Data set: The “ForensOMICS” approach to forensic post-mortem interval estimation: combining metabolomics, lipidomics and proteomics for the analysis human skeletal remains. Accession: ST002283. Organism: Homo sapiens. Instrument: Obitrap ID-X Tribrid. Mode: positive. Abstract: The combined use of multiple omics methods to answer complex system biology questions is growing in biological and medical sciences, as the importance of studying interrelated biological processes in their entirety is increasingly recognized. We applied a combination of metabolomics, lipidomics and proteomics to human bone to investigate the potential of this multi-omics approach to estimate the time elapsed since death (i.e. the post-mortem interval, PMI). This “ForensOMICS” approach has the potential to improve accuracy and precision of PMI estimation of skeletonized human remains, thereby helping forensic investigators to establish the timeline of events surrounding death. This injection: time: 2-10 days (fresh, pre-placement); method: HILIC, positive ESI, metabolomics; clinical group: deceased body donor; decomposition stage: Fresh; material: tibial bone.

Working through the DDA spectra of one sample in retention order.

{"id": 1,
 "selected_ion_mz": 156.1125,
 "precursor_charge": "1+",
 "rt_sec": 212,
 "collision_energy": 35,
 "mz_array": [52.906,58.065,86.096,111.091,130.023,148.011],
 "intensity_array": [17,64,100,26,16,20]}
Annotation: Likely formula C7H13N3O ([M+H]+, ion C7H14N3O+). Confidence 0.95.

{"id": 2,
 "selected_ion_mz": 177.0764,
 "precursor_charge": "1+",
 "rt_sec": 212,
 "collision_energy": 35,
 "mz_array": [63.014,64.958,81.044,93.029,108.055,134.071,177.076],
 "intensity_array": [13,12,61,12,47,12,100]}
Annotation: Composition C8H9N4O+; not identified further. Confidence 0.99.

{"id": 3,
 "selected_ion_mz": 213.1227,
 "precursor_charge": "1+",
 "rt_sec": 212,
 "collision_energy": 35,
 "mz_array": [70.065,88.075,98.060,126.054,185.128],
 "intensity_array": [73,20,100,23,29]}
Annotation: Likely formula C10H16N2O3 ([M+H]+, ion C10H17N2O3+). Likely class: Carboxylic acids and derivatives. Confidence 0.97.
Candidates for C10H16N2O3 [M+H]+, with the chance of each: 2-(morpholine-4-carbonyl)pyrrolidine-1-carbaldehyde, O=CN1CCCC1C(=O)N1CCOCC1 (0.31); none of these (0.69)

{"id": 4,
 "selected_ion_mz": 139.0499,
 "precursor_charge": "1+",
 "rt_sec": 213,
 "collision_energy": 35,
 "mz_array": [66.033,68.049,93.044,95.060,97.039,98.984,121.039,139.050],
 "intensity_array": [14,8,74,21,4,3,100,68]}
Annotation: [M+H]+ of Urocanic acid (C6H6N2O2); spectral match. n1c[nH]c(C=CC(=O)O)c1. Belongs to Organoheterocyclic compounds / Azoles.

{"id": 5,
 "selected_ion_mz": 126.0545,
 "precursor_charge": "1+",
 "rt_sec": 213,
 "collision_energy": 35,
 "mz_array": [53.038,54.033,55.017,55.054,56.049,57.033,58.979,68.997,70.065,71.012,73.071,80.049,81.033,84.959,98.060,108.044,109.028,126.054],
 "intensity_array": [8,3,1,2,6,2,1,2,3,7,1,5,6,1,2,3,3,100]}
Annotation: Composition C6H8NO2+; not identified further. Confidence 1.00.

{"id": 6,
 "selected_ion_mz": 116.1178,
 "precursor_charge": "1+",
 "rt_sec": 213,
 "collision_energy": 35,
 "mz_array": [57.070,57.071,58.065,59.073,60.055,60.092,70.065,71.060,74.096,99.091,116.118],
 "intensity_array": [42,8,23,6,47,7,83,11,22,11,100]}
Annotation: Likely formula C5H13N3 ([M+H]+, ion C5H14N3+). Likely class: Organonitrogen compounds. Confidence 0.99.
Candidates for C5H13N3 [M+H]+, with the chance of each: 2-butylguanidine, CCCCN=C(N)N (0.22); none of these (0.78)

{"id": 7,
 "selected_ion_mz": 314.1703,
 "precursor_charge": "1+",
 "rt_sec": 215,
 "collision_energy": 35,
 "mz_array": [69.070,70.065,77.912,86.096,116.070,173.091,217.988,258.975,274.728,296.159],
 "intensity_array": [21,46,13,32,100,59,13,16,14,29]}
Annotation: Likely formula C14H23N3O5 ([M+H]+, ion C14H24N3O5+). Likely class: Polypeptides. Confidence 0.97.
Candidates for C14H23N3O5 [M+H]+, with the chance of each: CC(C)CC(NC=O)C(=O)NCC(=O)N1CCCC1C(=O)O (in silico) (0.09); CCC(C)C(NC=O)C(=O)NCC(=O)N1CCCC1C(=O)O (in silico) (0.05); none of these (0.86)

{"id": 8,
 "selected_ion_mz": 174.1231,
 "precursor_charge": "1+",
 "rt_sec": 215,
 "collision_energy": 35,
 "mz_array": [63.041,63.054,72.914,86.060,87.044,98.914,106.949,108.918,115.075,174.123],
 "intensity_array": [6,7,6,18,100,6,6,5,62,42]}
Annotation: Likely formula C7H15N3O2 ([M+H]+, ion C7H16N3O2+). Likely class: Carboxylic acids and derivatives. Confidence 0.96.
Candidates for C7H15N3O2 [M+H]+, with the chance of each: ethyl 4-(diaminomethylideneamino)butanoate, CCOC(=O)CCCNC(=N)N (in silico) (0.17); none of these (0.83)

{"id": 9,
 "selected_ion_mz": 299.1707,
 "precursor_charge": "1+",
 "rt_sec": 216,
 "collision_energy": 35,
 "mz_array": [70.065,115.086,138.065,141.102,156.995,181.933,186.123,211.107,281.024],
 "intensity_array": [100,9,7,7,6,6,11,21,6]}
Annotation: Likely formula C13H22N4O4 ([M+H]+, ion C13H23N4O4+). Likely class: Polypeptides. Confidence 0.98.
Candidates for C13H22N4O4 [M+H]+, with the chance of each: CC(=O)NC(C)C(=O)N1CCCC1C(=O)NC(C)C(N)=O (0.30); CC(=O)NC(C)C(=O)NC(C)C(=O)N1CCCC1C(N)=O (in silico) (0.06); none of these (0.64)

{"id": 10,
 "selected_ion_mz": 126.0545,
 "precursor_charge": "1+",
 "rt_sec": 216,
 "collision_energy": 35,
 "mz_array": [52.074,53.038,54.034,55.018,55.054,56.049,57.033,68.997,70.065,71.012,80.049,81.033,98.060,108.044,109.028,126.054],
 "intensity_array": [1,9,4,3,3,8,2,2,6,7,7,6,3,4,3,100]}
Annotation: Composition C6H8NO2+; not identified further. Confidence 1.00.

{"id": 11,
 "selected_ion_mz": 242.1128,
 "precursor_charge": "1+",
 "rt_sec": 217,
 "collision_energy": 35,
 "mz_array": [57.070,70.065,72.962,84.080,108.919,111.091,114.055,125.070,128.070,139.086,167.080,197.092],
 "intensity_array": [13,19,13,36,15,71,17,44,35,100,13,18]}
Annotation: Likely formula C10H15N3O4 ([M+H]+, ion C10H16N3O4+). Likely class: Carboxylic acids and derivatives. Confidence 0.73.

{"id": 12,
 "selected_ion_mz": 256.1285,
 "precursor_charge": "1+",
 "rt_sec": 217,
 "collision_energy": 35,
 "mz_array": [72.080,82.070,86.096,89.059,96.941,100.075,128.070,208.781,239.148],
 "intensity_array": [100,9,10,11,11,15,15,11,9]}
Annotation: Best ion formula, uncertain: C11H18N3O4+. Confidence 0.53.

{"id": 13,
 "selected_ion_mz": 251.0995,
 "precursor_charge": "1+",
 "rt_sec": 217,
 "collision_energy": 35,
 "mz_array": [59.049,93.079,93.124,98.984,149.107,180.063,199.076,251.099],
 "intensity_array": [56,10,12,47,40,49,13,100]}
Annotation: Likely formula C10H16N2O4 ([M+Na]+, ion C10H16N2NaO4+). This ion alone may not settle the call. Confidence 0.93.

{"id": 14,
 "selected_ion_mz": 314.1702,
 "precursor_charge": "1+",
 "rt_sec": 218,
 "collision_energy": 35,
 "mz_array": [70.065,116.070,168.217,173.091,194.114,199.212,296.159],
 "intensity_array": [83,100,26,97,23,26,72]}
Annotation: Likely formula C14H23N3O5 ([M+H]+, ion C14H24N3O5+). Likely class: Polypeptides. Confidence 0.97.
Candidates for C14H23N3O5 [M+H]+, with the chance of each: CC(C)CC(NC=O)C(=O)NCC(=O)N1CCCC1C(=O)O (in silico) (0.09); CCC(C)C(NC=O)C(=O)NCC(=O)N1CCCC1C(=O)O (in silico) (0.05); none of these (0.86)

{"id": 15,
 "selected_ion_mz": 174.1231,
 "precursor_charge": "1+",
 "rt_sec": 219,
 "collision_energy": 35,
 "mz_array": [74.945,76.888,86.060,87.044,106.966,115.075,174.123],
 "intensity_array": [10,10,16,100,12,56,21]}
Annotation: Likely formula C7H15N3O2 ([M+H]+, ion C7H16N3O2+). Likely class: Carboxylic acids and derivatives. Confidence 0.97.

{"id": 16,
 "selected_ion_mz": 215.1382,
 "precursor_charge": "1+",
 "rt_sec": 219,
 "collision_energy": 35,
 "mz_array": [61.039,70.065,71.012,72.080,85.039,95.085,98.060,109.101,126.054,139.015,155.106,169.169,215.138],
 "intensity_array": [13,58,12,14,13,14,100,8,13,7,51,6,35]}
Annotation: Likely formula C10H18N2O3 ([M+H]+, ion C10H19N2O3+). Confidence 0.97.
Candidates for C10H18N2O3 [M+H]+, with the chance of each: Dethiobiotin, CC1NC(=O)NC1CCCCCC(=O)O (0.36); COC(=O)CC1NC(=O)NC1CC(C)C (0.05); CCCCCCC(=O)CC(=O)NC(N)=O (in silico) (0.04); none of these (0.55)

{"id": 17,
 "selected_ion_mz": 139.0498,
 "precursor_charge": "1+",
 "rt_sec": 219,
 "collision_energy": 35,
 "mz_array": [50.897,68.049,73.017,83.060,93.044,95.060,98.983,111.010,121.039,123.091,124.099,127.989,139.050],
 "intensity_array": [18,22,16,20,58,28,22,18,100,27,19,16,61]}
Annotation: Likely formula C6H6N2O2 ([M+H]+, ion C6H7N2O2+). Confidence 0.93.
Candidates for C6H6N2O2 [M+H]+, with the chance of each: Urocanic acid, O=C(O)C=Cc1cnc[nH]1 (0.18); 2-aminonicotinic acid, Nc1ncccc1C(=O)O (0.06); 4-aminonicotinic acid, Nc1ccncc1C(=O)O (0.05); Nicoxamat, O=C(NO)c1cccnc1 (0.03); none of these (0.68)

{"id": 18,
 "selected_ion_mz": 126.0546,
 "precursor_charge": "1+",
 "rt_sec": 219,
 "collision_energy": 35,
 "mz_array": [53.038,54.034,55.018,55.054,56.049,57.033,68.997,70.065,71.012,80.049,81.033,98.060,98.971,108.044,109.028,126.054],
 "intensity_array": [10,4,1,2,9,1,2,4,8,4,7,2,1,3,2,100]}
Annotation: Composition C6H8NO2+; not identified further. Confidence 1.00.

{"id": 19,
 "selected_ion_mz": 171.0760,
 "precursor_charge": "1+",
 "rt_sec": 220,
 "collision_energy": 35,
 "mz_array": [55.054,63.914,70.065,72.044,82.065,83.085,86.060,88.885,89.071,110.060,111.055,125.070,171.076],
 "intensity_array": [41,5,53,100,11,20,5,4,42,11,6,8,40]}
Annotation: Composition C7H11N2O3+; not identified further. Confidence 0.99.

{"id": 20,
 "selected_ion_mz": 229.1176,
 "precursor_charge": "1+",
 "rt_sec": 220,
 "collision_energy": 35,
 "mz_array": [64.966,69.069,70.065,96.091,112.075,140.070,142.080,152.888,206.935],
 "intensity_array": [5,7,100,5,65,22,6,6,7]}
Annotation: Likely formula C10H16N2O4 ([M+H]+, ion C10H17N2O4+). Likely class: Carboxylic acids and derivatives. Confidence 0.99.
Candidates for C10H16N2O4 [M+H]+, with the chance of each: CC(=O)N1CCCC1C(=O)NC(C)C(=O)O (in silico) (0.11); none of these (0.89)

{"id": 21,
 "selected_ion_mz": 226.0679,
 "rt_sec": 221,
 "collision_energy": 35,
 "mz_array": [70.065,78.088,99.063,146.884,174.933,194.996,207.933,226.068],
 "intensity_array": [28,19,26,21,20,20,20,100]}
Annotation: No annotation.

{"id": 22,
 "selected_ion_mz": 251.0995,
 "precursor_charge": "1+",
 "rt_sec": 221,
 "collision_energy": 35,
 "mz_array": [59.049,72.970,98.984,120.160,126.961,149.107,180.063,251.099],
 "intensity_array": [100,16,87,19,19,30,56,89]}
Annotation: Likely formula C10H16N2O4 ([M+Na]+, ion C10H16N2NaO4+). This ion alone may not settle the call. Confidence 0.93.

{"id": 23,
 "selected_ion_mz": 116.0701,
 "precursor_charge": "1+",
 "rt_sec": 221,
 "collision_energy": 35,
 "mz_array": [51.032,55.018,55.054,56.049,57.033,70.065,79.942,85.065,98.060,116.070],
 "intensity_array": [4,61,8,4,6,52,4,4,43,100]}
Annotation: Composition C5H10NO2+; not identified further. Confidence 1.00.

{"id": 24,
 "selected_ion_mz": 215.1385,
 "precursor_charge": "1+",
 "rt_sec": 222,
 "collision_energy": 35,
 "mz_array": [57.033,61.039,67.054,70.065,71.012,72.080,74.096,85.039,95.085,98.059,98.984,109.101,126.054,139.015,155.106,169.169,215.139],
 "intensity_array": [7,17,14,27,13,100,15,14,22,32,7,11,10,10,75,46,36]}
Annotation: Likely formula C10H18N2O3 ([M+H]+, ion C10H19N2O3+). Confidence 0.98.
Candidates for C10H18N2O3 [M+H]+, with the chance of each: Dethiobiotin, CC1NC(=O)NC1CCCCCC(=O)O (0.23); none of these (0.77)

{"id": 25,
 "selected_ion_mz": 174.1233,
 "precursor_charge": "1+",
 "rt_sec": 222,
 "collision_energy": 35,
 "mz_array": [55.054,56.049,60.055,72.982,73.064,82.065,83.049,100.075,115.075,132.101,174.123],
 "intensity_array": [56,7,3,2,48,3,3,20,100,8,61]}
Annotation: Likely formula C7H15N3O2 ([M+H]+, ion C7H16N3O2+). Confidence 0.99.

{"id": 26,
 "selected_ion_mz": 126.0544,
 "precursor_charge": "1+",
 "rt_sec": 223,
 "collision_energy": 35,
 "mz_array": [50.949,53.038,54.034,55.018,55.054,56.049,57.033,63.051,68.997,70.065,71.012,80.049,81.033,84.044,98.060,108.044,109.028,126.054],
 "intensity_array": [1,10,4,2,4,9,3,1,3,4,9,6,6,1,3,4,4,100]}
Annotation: Composition C6H8NO2+; not identified further. Confidence 1.00.

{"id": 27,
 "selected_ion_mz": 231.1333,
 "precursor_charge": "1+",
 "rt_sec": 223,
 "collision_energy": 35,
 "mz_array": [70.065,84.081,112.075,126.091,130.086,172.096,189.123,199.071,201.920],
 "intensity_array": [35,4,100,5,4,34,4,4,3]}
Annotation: Likely formula C10H18N2O4 ([M+H]+, ion C10H19N2O4+). Likely class: Carboxylic acids and derivatives. Confidence 0.95.

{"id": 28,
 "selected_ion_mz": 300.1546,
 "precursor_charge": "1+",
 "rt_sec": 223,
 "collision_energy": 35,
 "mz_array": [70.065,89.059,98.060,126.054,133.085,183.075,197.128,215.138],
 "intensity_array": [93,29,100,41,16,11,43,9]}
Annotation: Likely formula C13H21N3O5 ([M+H]+, ion C13H22N3O5+). Likely class: Carboxylic acids and derivatives. Confidence 0.94.
Candidates for C13H21N3O5 [M+H]+, with the chance of each: CC(C)C(NC(=O)C1CCCN1C=O)C(=O)NCC(=O)O (in silico) (0.14); CC(C)C(NC(=O)CNC(=O)C1CCCN1C=O)C(=O)O (in silico) (0.07); none of these (0.79)

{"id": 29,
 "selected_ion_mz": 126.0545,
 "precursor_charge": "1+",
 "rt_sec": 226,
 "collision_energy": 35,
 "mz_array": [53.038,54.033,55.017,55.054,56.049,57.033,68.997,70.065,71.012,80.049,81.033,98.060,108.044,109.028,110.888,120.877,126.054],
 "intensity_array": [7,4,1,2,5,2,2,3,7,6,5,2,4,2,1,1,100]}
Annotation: Composition C6H8NO2+; not identified further. Confidence 1.00.
